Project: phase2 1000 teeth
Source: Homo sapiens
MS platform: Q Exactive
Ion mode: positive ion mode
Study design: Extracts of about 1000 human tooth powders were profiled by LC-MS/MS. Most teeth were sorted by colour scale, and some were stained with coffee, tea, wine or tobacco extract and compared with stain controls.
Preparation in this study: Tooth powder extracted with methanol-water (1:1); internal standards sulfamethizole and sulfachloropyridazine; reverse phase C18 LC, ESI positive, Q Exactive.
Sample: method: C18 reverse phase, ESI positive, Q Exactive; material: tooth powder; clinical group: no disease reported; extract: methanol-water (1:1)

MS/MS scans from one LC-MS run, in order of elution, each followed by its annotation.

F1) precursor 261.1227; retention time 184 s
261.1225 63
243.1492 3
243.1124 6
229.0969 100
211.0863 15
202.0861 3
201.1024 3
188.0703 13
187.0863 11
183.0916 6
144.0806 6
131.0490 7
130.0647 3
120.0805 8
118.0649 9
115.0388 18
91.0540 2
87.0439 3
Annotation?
Ion formula C14H17N2O3+; adduct and structure open. (p = 1.00).
Assigned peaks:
- 115.0388: C5H7O3+ (C9H10N2 lost)
- 118.0649: C8H8N+ (C6H9NO3 lost)
- 120.0805: C8H10N+ (C6H7NO3 lost)
- 131.0490: C9H7O+ (C5H10N2O2 lost)
- 144.0806: C10H10N+ (C4H7NO3 lost)
- 183.0916: C12H11N2+ (C2H6O3 lost)
- 187.0863: C11H11N2O+ (C3H6O2 lost)
- 188.0703: C11H10NO2+ (C3H7NO lost)
- 211.0863: C13H11N2O+ (CH6O2 lost)
- 229.0969: C13H13N2O2+ (CH4O lost)
- 243.1124: C14H15N2O2+ (H2O lost)
- 261.1225: C14H17N2O3+ (precursor)

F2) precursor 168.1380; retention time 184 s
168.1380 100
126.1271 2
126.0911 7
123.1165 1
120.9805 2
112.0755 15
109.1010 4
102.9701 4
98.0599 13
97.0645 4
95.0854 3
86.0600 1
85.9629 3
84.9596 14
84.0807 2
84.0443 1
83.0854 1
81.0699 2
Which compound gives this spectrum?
Ion formula C10H18NO+; adduct and structure open. This ion alone may not settle the call. (p = 0.96).
Assigned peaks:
- 81.0699: C6H9+ (C4H9NO lost)
- 83.0854: C6H11+ (C4H7NO lost)
- 84.0443: C4H6NO+ (C6H12 lost)
- 84.0807: C5H10N+ (C5H8O lost)
- 86.0600: C4H8NO+ (C6H10 lost)
- 95.0854: C7H11+ (C3H7NO lost)
- 97.0645: C6H9O+ (C4H9N lost)
- 98.0599: C5H8NO+ (C5H10 lost)
- 109.1010: C8H13+ (C2H5NO lost)
- 112.0755: C6H10NO+ (C4H8 lost)
- 123.1165: C9H15+ (CH3NO lost)
- 126.0911: C7H12NO+ (C3H6 lost)
- 126.1271: C8H16N+ (C2H2O lost)
- 168.1380: C10H18NO+ (precursor)

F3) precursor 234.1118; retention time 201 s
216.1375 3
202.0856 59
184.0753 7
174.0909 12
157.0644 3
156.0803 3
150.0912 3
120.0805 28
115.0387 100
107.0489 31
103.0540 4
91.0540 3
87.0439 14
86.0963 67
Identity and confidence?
Ion formula C13H16NO3+; adduct and structure open. (p = 0.99).
Assigned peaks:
- 86.0963: C5H12N+ (C8H4O3 lost)
- 87.0439: C4H7O2+ (C9H9NO lost)
- 107.0489: C7H7O+ (C6H9NO2 lost)
- 115.0387: C5H7O3+ (C8H9N lost)
- 120.0805: C8H10N+ (C5H6O3 lost)
- 174.0909: C11H12NO+ (C2H4O2 lost)
- 184.0753: C12H10NO+ (CH6O2 lost)
- 202.0856: C12H12NO2+ (CH4O lost)
Ranked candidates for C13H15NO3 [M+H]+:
- methyl 4-(2,3-dihydroindol-1-yl)-4-oxobutanoate, COC(=O)CCC(=O)N1CCc2ccccc21 (0.18)
- COC(=O)CCC(=O)NC=Cc1ccccc1 (in silico) (0.06)
- something else (0.76)

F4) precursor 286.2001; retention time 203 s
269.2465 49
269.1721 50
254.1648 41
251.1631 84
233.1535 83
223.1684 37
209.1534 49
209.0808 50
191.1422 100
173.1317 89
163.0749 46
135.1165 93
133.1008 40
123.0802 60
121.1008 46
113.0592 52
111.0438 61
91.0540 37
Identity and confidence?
Ion formula C15H28NO4+; adduct and structure open. (p = 0.99).
Assigned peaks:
- 91.0540: C7H7+ (C8H21NO4 lost)
- 111.0438: C6H7O2+ (C9H21NO2 lost)
- 113.0592: C6H9O2+ (C9H19NO2 lost)
- 121.1008: C9H13+ (C6H15NO4 lost)
- 123.0802: C8H11O+ (C7H17NO3 lost)
- 133.1008: C10H13+ (C5H15NO4 lost)
- 135.1165: C10H15+ (C5H13NO4 lost)
- 173.1317: C13H17+ (C2H11NO4 lost)
- 191.1422: C13H19O+ (C2H9NO3 lost)
- 209.1534: C13H21O2+ (C2H7NO2 lost)
- 223.1684: C14H23O2+ (CH5NO2 lost)
- 233.1535: C15H21O2+ (2 H2O + NH3 lost)
- 251.1631: C15H23O3+ (H2O + NH3 lost)

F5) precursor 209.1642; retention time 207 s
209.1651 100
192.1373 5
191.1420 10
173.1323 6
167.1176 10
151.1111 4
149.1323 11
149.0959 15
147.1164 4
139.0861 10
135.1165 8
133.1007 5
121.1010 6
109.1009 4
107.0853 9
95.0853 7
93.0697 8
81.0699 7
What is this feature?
Likely formula C12H20N2O ([M+H]+, ion C12H21N2O+). (p = 0.85).
Assigned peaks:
- 81.0699: C6H9+ (C6H12N2O lost)
- 93.0697: C7H9+ (C5H12N2O lost)
- 95.0853: C7H11+ (C5H10N2O lost)
- 107.0853: C8H11+ (C4H10N2O lost)
- 109.1009: C8H13+ (C4H8N2O lost)
- 121.1010: C9H13+ (C3H8N2O lost)
- 133.1007: C10H13+ (C2H8N2O lost)
- 135.1165: C10H15+ (C2H6N2O lost)
- 139.0861: C7H11N2O+ (C5H10 lost)
- 147.1164: C11H15+ (CH6N2O lost)
- 149.0959: C10H13O+ (C2H8N2 lost)
- 149.1323: C11H17+ (CH4N2O lost)
- 151.1111: C10H15O+ (C2H6N2 lost)
- 167.1176: C9H15N2O+ (C3H6 lost)
- 192.1373: C12H18NO+ (NH3 lost)
- 209.1651: C12H21N2O+ (precursor)

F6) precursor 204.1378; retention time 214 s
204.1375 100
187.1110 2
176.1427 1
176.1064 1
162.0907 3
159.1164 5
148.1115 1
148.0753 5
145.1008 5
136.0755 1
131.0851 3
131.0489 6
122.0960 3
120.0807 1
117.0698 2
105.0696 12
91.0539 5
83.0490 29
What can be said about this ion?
Likely formula C13H17NO ([M+H]+, ion C13H18NO+). (p = 0.75).
Assigned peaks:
- 83.0490: C5H7O+ (C8H11N lost)
- 91.0539: C7H7+ (C6H11NO lost)
- 105.0696: C8H9+ (C5H9NO lost)
- 117.0698: C9H9+ (C4H9NO lost)
- 120.0807: C8H10N+ (C5H8O lost)
- 122.0960: C8H12N+ (C5H6O lost)
- 131.0489: C9H7O+ (C4H11N lost)
- 131.0851: C10H11+ (C3H7NO lost)
- 136.0755: C8H10NO+ (C5H8 lost)
- 145.1008: C11H13+ (C2H5NO lost)
- 148.0753: C9H10NO+ (C4H8 lost)
- 148.1115: C10H14N+ (C3H4O lost)
- 159.1164: C12H15+ (CH3NO lost)
- 162.0907: C10H12NO+ (C3H6 lost)
- 176.1064: C11H14NO+ (C2H4 lost)
- 176.1427: C12H18N+ (CO lost)
- 187.1110: C13H15O+ (NH3 lost)
- 204.1375: C13H18NO+ (precursor)

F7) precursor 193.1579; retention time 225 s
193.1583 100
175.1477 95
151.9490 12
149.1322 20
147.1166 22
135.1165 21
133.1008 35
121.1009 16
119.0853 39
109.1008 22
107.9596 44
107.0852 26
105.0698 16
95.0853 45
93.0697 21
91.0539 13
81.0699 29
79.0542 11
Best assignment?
Ion formula C13H21O+; adduct and structure open. May be an in-source fragment. (p = 1.00).
Assigned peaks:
- 79.0542: C6H7+ (C7H14O lost)
- 81.0699: C6H9+ (C7H12O lost)
- 91.0539: C7H7+ (C6H14O lost)
- 93.0697: C7H9+ (C6H12O lost)
- 95.0853: C7H11+ (C6H10O lost)
- 105.0698: C8H9+ (C5H12O lost)
- 107.0852: C8H11+ (C5H10O lost)
- 109.1008: C8H13+ (C5H8O lost)
- 119.0853: C9H11+ (C4H10O lost)
- 121.1009: C9H13+ (C4H8O lost)
- 133.1008: C10H13+ (C3H8O lost)
- 135.1165: C10H15+ (C3H6O lost)
- 147.1166: C11H15+ (C2H6O lost)
- 149.1322: C11H17+ (C2H4O lost)
- 175.1477: C13H19+ (H2O lost)
- 193.1583: C13H21O+ (precursor)

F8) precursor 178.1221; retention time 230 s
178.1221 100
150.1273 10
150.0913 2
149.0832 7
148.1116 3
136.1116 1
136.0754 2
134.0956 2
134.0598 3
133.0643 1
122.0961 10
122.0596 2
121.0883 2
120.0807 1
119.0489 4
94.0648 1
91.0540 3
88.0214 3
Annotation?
C11H15NO, [M+H]+: 4-(Diethylamino)benzaldehyde or an isomer (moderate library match). CCN(CC)c1ccc(C=O)cc1. (Benzene and substituted derivatives).
Assigned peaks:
- 94.0648: C6H8N+ (C5H8O lost)
- 121.0883: C8H11N+•
- 122.0961: C8H12N+ (C3H4O lost)
- 134.0598: C8H8NO+ (C3H8 lost)
- 134.0956: C9H12N+ (C2H4O lost)
- 148.1116: C10H14N+ (CH2O lost)
- 149.0832: C9H11NO+•
- 150.0913: C9H12NO+ (C2H4 lost)
- 150.1273: C10H16N+ (CO lost)
- 178.1221: C11H16NO+ (precursor)

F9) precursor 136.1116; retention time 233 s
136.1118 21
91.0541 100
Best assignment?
Ion formula C9H14N+; adduct and structure open. Class: Benzene and substituted derivatives. (p = 1.00).
Assigned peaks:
- 91.0541: C7H7+ (C2H7N lost)
- 136.1118: C9H14N+ (precursor)

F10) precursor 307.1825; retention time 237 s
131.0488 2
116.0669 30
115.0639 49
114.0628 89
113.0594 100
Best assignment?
No confident match or formula.

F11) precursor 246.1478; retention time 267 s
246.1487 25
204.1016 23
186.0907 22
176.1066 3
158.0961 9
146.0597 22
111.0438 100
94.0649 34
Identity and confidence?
Likely formula C15H19NO2 ([M+H]+, ion C15H20NO2+). (p = 0.82).
Assigned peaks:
- 94.0649: C6H8N+ (C9H12O2 lost)
- 111.0438: C6H7O2+ (C9H13N lost)
- 146.0597: C9H8NO+ (C6H12O lost)
- 158.0961: C11H12N+ (C4H8O2 lost)
- 186.0907: C12H12NO+ (C3H8O lost)
- 204.1016: C12H14NO2+ (C3H6 lost)
- 246.1487: C15H20NO2+ (precursor)

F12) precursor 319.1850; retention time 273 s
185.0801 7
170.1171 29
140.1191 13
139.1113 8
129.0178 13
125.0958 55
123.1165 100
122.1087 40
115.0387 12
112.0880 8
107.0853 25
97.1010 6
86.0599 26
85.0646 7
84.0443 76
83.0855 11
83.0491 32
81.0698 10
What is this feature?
Best formula C14H26N2O6 as [M+H]+; not identified further.
Assigned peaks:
- 81.0698: C6H9+
- 83.0491: C5H7O+
- 83.0855: C6H11+
- 84.0443: C4H6NO+
- 85.0646: C5H9O+
- 86.0599: C4H8NO+
- 97.1010: C7H13+
- 107.0853: C8H11+
- 115.0387: C5H7O3+
- 123.1165: C9H15+ (C5H12N2O6 lost)
- 125.0958: C8H13O+ (C6H14N2O5 lost)
- 129.0178: C5H5O4+ (C9H22N2O2 lost)
- 139.1113: C9H15O+ (C5H12N2O5 lost)
- 170.1171: C9H16NO2+ (C5H11NO4 lost)
- 185.0801: C9H13O4+ (C5H14N2O2 lost)

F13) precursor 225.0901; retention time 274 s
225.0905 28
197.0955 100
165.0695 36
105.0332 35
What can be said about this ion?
Ion formula C15H13O2+; adduct and structure open. (p = 1.00).
Assigned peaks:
- 105.0332: C7H5O+ (C8H8O lost)
- 165.0695: C13H9+ (C2H4O2 lost)
- 197.0955: C14H13O+ (CO lost)
- 225.0905: C15H13O2+ (precursor)

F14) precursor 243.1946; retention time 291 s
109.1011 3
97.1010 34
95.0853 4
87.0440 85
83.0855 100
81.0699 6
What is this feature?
Ion formula C14H27O3+; adduct and structure open. (p = 1.00).
Assigned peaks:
- 81.0699: C6H9+ (C8H18O3 lost)
- 83.0855: C6H11+ (C8H16O3 lost)
- 87.0440: C4H7O2+ (C10H20O lost)
- 95.0853: C7H11+ (C7H16O3 lost)
- 97.1010: C7H13+ (C7H14O3 lost)

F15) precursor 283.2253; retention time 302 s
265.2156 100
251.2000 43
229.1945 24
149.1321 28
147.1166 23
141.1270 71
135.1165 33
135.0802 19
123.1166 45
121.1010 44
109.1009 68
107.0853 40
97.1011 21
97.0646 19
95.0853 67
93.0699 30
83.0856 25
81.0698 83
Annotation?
Ion formula C17H31O3+; adduct and structure open. (p = 0.96).
Assigned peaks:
- 81.0698: C6H9+
- 83.0856: C6H11+
- 93.0699: C7H9+ (C10H22O3 lost)
- 95.0853: C7H11+ (C10H20O3 lost)
- 97.0646: C6H9O+ (C11H22O2 lost)
- 97.1011: C7H13+ (C10H18O3 lost)
- 107.0853: C8H11+ (C9H20O3 lost)
- 109.1009: C8H13+ (C9H18O3 lost)
- 121.1010: C9H13+ (C8H18O3 lost)
- 123.1166: C9H15+ (C8H16O3 lost)
- 135.0802: C9H11O+ (C8H20O2 lost)
- 135.1165: C10H15+ (C7H16O3 lost)
- 141.1270: C9H17O+ (C8H14O2 lost)
- 147.1166: C11H15+ (C6H16O3 lost)
- 149.1321: C11H17+ (C6H14O3 lost)
- 229.1945: C17H25+ (3 H2O lost)
- 251.2000: C16H27O2+ (CH4O lost)
- 265.2156: C17H29O2+ (H2O lost)

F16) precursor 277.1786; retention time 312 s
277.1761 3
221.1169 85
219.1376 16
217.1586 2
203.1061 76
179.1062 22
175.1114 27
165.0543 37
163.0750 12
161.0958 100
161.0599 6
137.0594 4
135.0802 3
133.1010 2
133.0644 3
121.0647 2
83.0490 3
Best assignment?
Ion formula C17H25O3+; adduct and structure open. (p = 1.00).
Assigned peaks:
- 137.0594: C8H9O2+ (C9H16O lost)
- 161.0599: C10H9O2+ (C7H16O lost)
- 161.0958: C11H13O+ (C6H12O2 lost)
- 163.0750: C10H11O2+ (C7H14O lost)
- 165.0543: C9H9O3+ (C8H16 lost)
- 175.1114: C12H15O+ (C5H10O2 lost)
- 179.1062: C11H15O2+ (C6H10O lost)
- 203.1061: C13H15O2+ (C4H10O lost)
- 219.1376: C14H19O2+ (C3H6O lost)
- 221.1169: C13H17O3+ (C4H8 lost)
- 277.1761: C17H25O3+ (precursor)

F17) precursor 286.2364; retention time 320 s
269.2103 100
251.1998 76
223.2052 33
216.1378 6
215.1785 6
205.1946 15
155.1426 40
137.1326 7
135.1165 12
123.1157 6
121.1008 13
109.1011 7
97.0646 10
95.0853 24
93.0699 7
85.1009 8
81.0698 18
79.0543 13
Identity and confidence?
Ion formula C16H32NO3+; adduct and structure open. (p = 1.00).
Assigned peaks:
- 79.0543: C6H7+
- 81.0698: C6H9+
- 85.1009: C6H13+
- 93.0699: C7H9+ (C9H23NO3 lost)
- 95.0853: C7H11+ (C9H21NO3 lost)
- 97.0646: C6H9O+ (C10H23NO2 lost)
- 109.1011: C8H13+ (C8H19NO3 lost)
- 121.1008: C9H13+ (C7H19NO3 lost)
- 123.1157: C9H15+ (C7H17NO3 lost)
- 135.1165: C10H15+ (C6H17NO3 lost)
- 137.1326: C10H17+ (C6H15NO3 lost)
- 155.1426: C10H19O+ (C6H13NO2 lost)
- 205.1946: C15H25+ (CH7NO3 lost)
- 215.1785: C16H23+ (H9NO3 lost)
- 223.2052: C15H27O+ (CH5NO2 lost)
- 251.1998: C16H27O2+ (H2O + NH3 lost)
- 269.2103: C16H29O3+ (NH3 lost)

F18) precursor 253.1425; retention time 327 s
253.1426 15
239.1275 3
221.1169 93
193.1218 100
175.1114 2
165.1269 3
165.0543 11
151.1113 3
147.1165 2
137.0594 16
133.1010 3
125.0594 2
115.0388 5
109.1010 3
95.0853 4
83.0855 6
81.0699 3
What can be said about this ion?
Likely formula C14H20O4 ([M+H]+, ion C14H21O4+). (p = 0.98).
Assigned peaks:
- 83.0855: C6H11+ (C8H10O4 lost)
- 95.0853: C7H11+ (C7H10O4 lost)
- 115.0388: C5H7O3+ (C9H14O lost)
- 137.0594: C8H9O2+ (C6H12O2 lost)
- 165.0543: C9H9O3+ (C5H12O lost)
- 193.1218: C12H17O2+ (C2H4O2 lost)
- 221.1169: C13H17O3+ (CH4O lost)
- 253.1426: C14H21O4+ (precursor)
Ranked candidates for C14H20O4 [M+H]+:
- COC(=O)CCC(=O)C1=C(C)C(=O)CCC1(C)C (in silico) (0.09)
- COC(=O)C1(C)CC2C(=O)CC1(C)C(=O)C2(C)C (0.07)
- something else (0.84)

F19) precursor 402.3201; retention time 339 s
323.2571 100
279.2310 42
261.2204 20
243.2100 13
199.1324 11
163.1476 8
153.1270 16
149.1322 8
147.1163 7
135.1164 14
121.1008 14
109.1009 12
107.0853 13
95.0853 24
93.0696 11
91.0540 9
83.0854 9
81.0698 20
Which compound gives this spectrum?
Likely formula C22H40O5 ([M+NH4]+, ion C22H44NO5+). Class: Fatty Acyls. (p = 0.96).
Assigned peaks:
- 81.0698: C6H9+
- 83.0854: C6H11+
- 91.0540: C7H7+
- 93.0696: C7H9+
- 95.0853: C7H11+
- 107.0853: C8H11+
- 109.1009: C8H13+
- 121.1008: C9H13+
- 135.1164: C10H15+
- 147.1163: C11H15+
- 149.1322: C11H17+
- 153.1270: C10H17O+
- 163.1476: C12H19+
- 199.1324: C11H19O3+
- 323.2571: C20H35O3+ (C2H9NO2 lost)
Ranked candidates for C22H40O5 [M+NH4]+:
- CCCCCC=CCC1OC1CCCCCCCC(=O)OCCOCCO (in silico) (0.07)
- CCCCCC1OC1CC=CCCCCCCCC(=O)OCCOCCO (in silico) (0.03)
- something else (0.90)

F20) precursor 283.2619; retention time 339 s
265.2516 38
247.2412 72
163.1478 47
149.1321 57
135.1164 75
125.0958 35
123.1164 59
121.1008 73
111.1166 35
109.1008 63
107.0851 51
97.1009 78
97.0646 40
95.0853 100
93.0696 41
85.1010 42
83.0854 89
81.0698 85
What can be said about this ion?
Level 3: C18H34O2 | [M+H]+ | FA 18:1 or isomer. Compound class: fatty acid.
Assigned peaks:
- 81.0698: C6H9+
- 83.0854: C6H11+
- 85.1010: C6H13+ (C12H22O2 lost)
- 93.0696: C7H9+ (C11H26O2 lost)
- 95.0853: C7H11+ (C11H24O2 lost)
- 97.0646: C6H9O+ (C12H26O lost)
- 97.1009: C7H13+ (C11H22O2 lost)
- 107.0851: C8H11+ (C10H24O2 lost)
- 109.1008: C8H13+ (C10H22O2 lost)
- 111.1166: C8H15+ (C10H20O2 lost)
- 121.1008: C9H13+ (C9H22O2 lost)
- 123.1164: C9H15+ (C9H20O2 lost)
- 125.0958: C8H13O+ (C10H22O lost)
- 135.1164: C10H15+ (C8H20O2 lost)
- 149.1321: C11H17+ (C7H18O2 lost)
- 247.2412: C18H31+ (2 H2O lost)
- 265.2516: C18H33O+ (H2O lost)

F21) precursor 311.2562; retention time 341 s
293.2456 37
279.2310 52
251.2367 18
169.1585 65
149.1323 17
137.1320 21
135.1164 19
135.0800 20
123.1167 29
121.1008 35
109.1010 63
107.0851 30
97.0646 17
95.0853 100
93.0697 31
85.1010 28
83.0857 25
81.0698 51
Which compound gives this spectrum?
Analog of FA 20:2; mass difference +1.9793, +O -CH2. Ion C19H35O3+, neutral C19H34O3. Treat the relationship as a lead only.
Assigned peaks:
- 81.0698: C6H9+
- 83.0857: C6H11+
- 85.1010: C6H13+
- 93.0697: C7H9+
- 95.0853: C7H11+
- 97.0646: C6H9O+
- 107.0851: C8H11+
- 109.1010: C8H13+
- 121.1008: C9H13+ (C10H22O3 lost)
- 123.1167: C9H15+ (C10H20O3 lost)
- 135.0800: C9H11O+ (C10H24O2 lost)
- 135.1164: C10H15+ (C9H20O3 lost)
- 137.1320: C10H17+ (C9H18O3 lost)
- 149.1323: C11H17+ (C8H18O3 lost)
- 293.2456: C19H33O2+ (H2O lost)

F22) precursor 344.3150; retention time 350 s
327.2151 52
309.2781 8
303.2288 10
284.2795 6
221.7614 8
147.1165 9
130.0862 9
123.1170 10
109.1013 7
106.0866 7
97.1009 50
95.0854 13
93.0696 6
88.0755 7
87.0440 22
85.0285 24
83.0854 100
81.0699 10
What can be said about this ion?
Ion formula C20H42NO3+; adduct and structure open. (p = 0.98).
Assigned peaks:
- 81.0699: C6H9+
- 83.0854: C6H11+
- 85.0285: C4H5O2+
- 87.0440: C4H7O2+
- 93.0696: C7H9+
- 95.0854: C7H11+
- 97.1009: C7H13+
- 109.1013: C8H13+
- 123.1170: C9H15+
- 147.1165: C11H15+ (C9H27NO3 lost)
- 309.2781: C20H37O2+ (H2O + NH3 lost)

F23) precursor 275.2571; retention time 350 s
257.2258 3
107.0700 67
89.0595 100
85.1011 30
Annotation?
Ion formula C16H35O3+; adduct and structure open. Class: Organooxygen compounds. (p = 1.00).
Assigned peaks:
- 85.1011: C6H13+ (C10H22O3 lost)
- 107.0700: C4H11O3+ (C12H24 lost)

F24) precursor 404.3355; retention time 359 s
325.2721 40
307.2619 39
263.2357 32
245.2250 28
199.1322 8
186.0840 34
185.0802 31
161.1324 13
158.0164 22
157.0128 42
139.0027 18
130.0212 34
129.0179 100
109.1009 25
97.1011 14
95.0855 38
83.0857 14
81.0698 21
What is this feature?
Likely formula C22H42O5 ([M+NH4]+, ion C22H46NO5+). Class: Fatty Acyls. (p = 0.97).
Assigned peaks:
- 81.0698: C6H9+
- 83.0857: C6H11+
- 95.0855: C7H11+
- 97.1011: C7H13+
- 109.1009: C8H13+
- 129.0179: C5H5O4+
- 161.1324: C12H17+
- 185.0802: C9H13O4+
- 199.1322: C11H19O3+
- 307.2619: C20H35O2+ (C2H11NO3 lost)
- 325.2721: C20H37O3+ (C2H9NO2 lost)
Ranked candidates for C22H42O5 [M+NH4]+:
- 2-(2-hydroxyethoxy)ethyl (Z,12R)-12-hydroxyoctadec-9-enoate, CCCCCCC(O)CC=CCCCCCCCC(=O)OCCOCCO (0.18)
- something else (0.82)

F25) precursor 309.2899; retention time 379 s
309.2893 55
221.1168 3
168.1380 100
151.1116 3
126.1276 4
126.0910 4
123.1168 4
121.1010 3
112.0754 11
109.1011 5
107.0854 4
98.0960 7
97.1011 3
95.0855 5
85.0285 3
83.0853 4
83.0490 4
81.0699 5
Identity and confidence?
Likely formula C19H36N2O ([M+H]+, ion C19H37N2O+). (p = 0.94).
Assigned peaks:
- 81.0699: C6H9+
- 83.0853: C6H11+
- 95.0855: C7H11+
- 98.0960: C6H12N+
- 109.1011: C8H13+
- 112.0754: C6H10NO+ (C13H27N lost)
- 168.1380: C10H18NO+ (C9H19N lost)
- 309.2893: C19H37N2O+ (precursor)

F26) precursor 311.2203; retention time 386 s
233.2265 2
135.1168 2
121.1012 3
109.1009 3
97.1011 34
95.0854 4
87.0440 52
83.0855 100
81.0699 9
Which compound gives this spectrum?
Best ion formula, uncertain: C18H31O4+. (p = 0.73).
Assigned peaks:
- 81.0699: C6H9+
- 83.0855: C6H11+
- 87.0440: C4H7O2+
- 95.0854: C7H11+
- 97.1011: C7H13+

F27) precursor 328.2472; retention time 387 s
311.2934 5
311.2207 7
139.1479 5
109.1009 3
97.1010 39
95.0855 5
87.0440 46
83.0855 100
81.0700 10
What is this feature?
Ion formula C18H34NO4+; adduct and structure open. (p = 1.00).
Assigned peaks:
- 81.0700: C6H9+
- 83.0855: C6H11+
- 87.0440: C4H7O2+
- 95.0855: C7H11+
- 97.1010: C7H13+
- 139.1479: C10H19+ (C8H15NO4 lost)
- 311.2207: C18H31O4+ (NH3 lost)

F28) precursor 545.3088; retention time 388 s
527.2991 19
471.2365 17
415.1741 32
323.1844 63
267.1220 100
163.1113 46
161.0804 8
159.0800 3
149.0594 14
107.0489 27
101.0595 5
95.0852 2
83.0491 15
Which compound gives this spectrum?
Ion formula C31H45O8+; adduct and structure open. Class: Benzene and substituted derivatives. (p = 1.00).
Assigned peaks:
- 83.0491: C5H7O+
- 101.0595: C5H9O2+
- 107.0489: C7H7O+
- 149.0594: C9H9O2+
- 161.0804: C7H13O4+
- 163.1113: C11H15O+
- 267.1220: C14H19O5+
- 323.1844: C18H27O5+
- 415.1741: C23H27O7+ (C8H18O lost)
- 471.2365: C27H35O7+ (C4H10O lost)
- 527.2991: C31H43O7+ (H2O lost)

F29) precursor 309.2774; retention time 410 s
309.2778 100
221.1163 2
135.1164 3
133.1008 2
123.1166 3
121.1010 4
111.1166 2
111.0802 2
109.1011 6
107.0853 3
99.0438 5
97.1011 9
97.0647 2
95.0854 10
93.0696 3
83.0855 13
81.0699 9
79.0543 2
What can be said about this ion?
Ion formula C20H37O2+; adduct and structure open. (p = 0.99).
Assigned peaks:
- 79.0543: C6H7+
- 81.0699: C6H9+
- 83.0855: C6H11+
- 93.0696: C7H9+
- 95.0854: C7H11+
- 97.0647: C6H9O+
- 97.1011: C7H13+
- 99.0438: C5H7O2+
- 107.0853: C8H11+
- 109.1011: C8H13+
- 111.0802: C7H11O+ (C13H26O lost)
- 111.1166: C8H15+ (C12H22O2 lost)
- 121.1010: C9H13+ (C11H24O2 lost)
- 123.1166: C9H15+ (C11H22O2 lost)
- 133.1008: C10H13+ (C10H24O2 lost)
- 135.1164: C10H15+ (C10H22O2 lost)
- 309.2778: C20H37O2+ (precursor)
